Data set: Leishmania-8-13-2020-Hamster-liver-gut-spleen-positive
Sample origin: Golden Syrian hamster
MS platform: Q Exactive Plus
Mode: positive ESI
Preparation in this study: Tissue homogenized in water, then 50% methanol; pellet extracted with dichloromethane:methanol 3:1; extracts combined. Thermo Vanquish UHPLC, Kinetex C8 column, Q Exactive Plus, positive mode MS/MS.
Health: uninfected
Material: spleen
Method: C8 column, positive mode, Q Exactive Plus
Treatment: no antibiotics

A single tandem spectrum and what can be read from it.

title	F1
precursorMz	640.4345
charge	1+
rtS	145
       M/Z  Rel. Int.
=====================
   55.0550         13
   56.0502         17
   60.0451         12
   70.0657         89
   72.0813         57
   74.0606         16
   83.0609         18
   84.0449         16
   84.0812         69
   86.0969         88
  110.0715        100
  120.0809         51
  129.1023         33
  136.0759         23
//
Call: Fragments: 110.0715 C5H8N3+, 86.0969 C5H12N+, 84.0812 C5H10N+, 70.0657 C4H8N+. The ion is C31H58N7O7+. (p = 0.91)
